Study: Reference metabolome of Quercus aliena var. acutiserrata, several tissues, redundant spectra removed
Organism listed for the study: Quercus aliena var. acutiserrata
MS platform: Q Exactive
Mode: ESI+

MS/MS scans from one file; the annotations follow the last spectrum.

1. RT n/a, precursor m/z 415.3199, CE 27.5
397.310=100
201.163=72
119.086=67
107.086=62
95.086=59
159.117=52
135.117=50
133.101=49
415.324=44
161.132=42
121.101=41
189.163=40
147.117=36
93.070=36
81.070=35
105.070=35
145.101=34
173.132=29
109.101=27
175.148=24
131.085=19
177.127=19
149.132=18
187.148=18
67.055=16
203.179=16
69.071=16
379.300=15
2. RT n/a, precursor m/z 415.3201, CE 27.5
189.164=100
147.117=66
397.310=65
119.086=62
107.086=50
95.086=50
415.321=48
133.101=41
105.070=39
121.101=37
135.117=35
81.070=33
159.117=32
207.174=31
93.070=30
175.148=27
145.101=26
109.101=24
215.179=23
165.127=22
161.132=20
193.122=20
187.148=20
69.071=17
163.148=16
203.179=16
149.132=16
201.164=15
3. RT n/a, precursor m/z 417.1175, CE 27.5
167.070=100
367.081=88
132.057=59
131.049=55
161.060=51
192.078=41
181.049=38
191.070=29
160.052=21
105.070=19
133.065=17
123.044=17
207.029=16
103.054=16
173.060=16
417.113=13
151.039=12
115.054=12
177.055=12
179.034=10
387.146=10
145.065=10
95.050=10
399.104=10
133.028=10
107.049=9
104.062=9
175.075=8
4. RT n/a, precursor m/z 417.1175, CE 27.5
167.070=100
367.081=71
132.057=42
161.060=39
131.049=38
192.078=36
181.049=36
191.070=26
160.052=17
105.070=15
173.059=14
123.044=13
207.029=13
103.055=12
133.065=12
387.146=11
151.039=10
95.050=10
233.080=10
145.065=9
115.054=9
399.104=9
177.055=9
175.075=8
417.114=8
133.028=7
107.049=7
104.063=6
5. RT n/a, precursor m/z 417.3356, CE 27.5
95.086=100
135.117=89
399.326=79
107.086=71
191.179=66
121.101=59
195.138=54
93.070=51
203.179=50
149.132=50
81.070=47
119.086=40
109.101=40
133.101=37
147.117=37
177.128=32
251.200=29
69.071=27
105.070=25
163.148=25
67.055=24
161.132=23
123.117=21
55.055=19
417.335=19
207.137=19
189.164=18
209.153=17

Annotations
1 (415.3199): The ion is C27H43O3+. Likely class: Steroids and steroid derivatives. Estimated probability 1.00.
Assigned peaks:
415.324 C27H43O3+ precursor
397.310 C27H41O2+ (H2O lost)
379.300 C27H39O+ (2 H2O lost)
203.179 C15H23+
201.163 C15H21+
189.163 C14H21+
187.148 C14H19+
177.127 C12H17O+
175.148 C13H19+
173.132 C13H17+
161.132 C12H17+
159.117 C12H15+
149.132 C11H17+
147.117 C11H15+
145.101 C11H13+
135.117 C10H15+
133.101 C10H13+
131.085 C10H11+
121.101 C9H13+
119.086 C9H11+
109.101 C8H13+
107.086 C8H11+
105.070 C8H9+
95.086 C7H11+
93.070 C7H9+
81.070 C6H9+
69.071 C5H9+
67.055 C5H7+
2 (415.3201): Level 3: related to the [M+H-2H2O]+ ion of Obeticholic acid, CCC1C(O)C2C3CCC(C(C)CCC(=O)O)C3(C)CCC2C2(C)CCC(O)CC12, with +CH2O (+30.0106 Da). (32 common, 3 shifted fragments) That gives C27H43O3+. The formula is firmer than the structure.
Assigned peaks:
415.321 C27H43O3+ precursor
207.174 C14H23O+
203.179 C15H23+
201.164 C15H21+
193.122 C12H17O2+
189.164 C14H21+
187.148 C14H19+
175.148 C13H19+
165.127 C11H17O+
163.148 C12H19+
161.132 C12H17+
159.117 C12H15+
149.132 C11H17+
147.117 C11H15+
145.101 C11H13+
135.117 C10H15+
133.101 C10H13+
121.101 C9H13+
119.086 C9H11+
109.101 C8H13+
107.086 C8H11+
105.070 C8H9+
95.086 C7H11+
93.070 C7H9+
81.070 C6H9+
3 (417.1175): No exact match. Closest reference: Cleomiscosin A, COc1cc(C2Oc3c(OC)cc4ccc(=O)oc4c3OC2CO)ccc1O ([M+H]+ 387.1074), shifted by +30.0106 (+CH2O). (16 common, 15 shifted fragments) Likely C21H20O9, observed as [M+H]+. The link is tentative.
Assigned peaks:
367.081 C20H15O7+ (CH6O2 lost)
207.029 C10H7O5+
192.078 C11H12O3+•
191.070 C11H11O3+
181.049 C9H9O4+
179.034 C9H7O4+
177.055 C10H9O3+
175.075 C11H11O2+
167.070 C9H11O3+
161.060 C10H9O2+
160.052 C10H8O2+•
151.039 C8H7O3+
145.065 C10H9O+
133.065 C9H9O+
133.028 C8H5O2+
132.057 C9H8O+•
131.049 C9H7O+
123.044 C7H7O2+
115.054 C9H7+
107.049 C7H7O+
105.070 C8H9+
103.054 C8H7+
95.050 C6H7O+
4 (417.1175): Ion C21H21O9+, likely [M+H]+ of C21H20O9; structure open. Likely class: Coumarinolignans.
Structure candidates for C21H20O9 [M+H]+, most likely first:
43% Cleomiscosin C, COc1cc(C2Oc3c(OC)cc4ccc(=O)oc4c3OC2CO)cc(OC)c1O
20% Clemiscosin D, COc1cc(C2Oc3c(c(OC)cc4ccc(=O)oc34)OC2CO)cc(OC)c1O
3% COc1cc2ccc(=O)oc2c2c1OC(CO)C(c1ccc(O)c(OC)c1OC)O2
34% something else
Assigned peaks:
417.114 C21H21O9+ precursor
367.081 C20H15O7+ (CH6O2 lost)
233.080 C13H13O4+ (C8H8O5 lost)
207.029 C10H7O5+
192.078 C11H12O3+•
191.070 C11H11O3+
181.049 C9H9O4+
177.055 C10H9O3+
175.075 C11H11O2+
173.059 C11H9O2+
167.070 C9H11O3+
161.060 C10H9O2+
160.052 C10H8O2+•
151.039 C8H7O3+
145.065 C10H9O+
133.065 C9H9O+
133.028 C8H5O2+
132.057 C9H8O+•
131.049 C9H7O+
123.044 C7H7O2+
115.054 C9H7+
107.049 C7H7O+
105.070 C8H9+
103.055 C8H7+
95.050 C6H7O+
5 (417.3356): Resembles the [M+H-H2O]+ spectrum of ChenoDeoxyCholic acid (CC(CCC(=O)O)C1CCC2C3C(O)CC4CC(O)CCC4(C)C3CCC12C, m/z 375.2894); the precursor differs by +C3H6. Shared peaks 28, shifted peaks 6. Ion formula C27H45O3+. The formula is firmer than the structure.
Assigned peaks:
417.335 C27H45O3+ precursor
399.326 C27H43O2+ (H2O lost)
251.200 C16H27O2+ (C11H18O lost)
209.153 C13H21O2+
207.137 C13H19O2+
203.179 C15H23+
195.138 C12H19O2+
191.179 C14H23+
189.164 C14H21+
177.128 C12H17O+
163.148 C12H19+
161.132 C12H17+
149.132 C11H17+
147.117 C11H15+
135.117 C10H15+
133.101 C10H13+
123.117 C9H15+
121.101 C9H13+
119.086 C9H11+
109.101 C8H13+
107.086 C8H11+
105.070 C8H9+
95.086 C7H11+
93.070 C7H9+
81.070 C6H9+
69.071 C5H9+
67.055 C5H7+
55.055 C4H7+
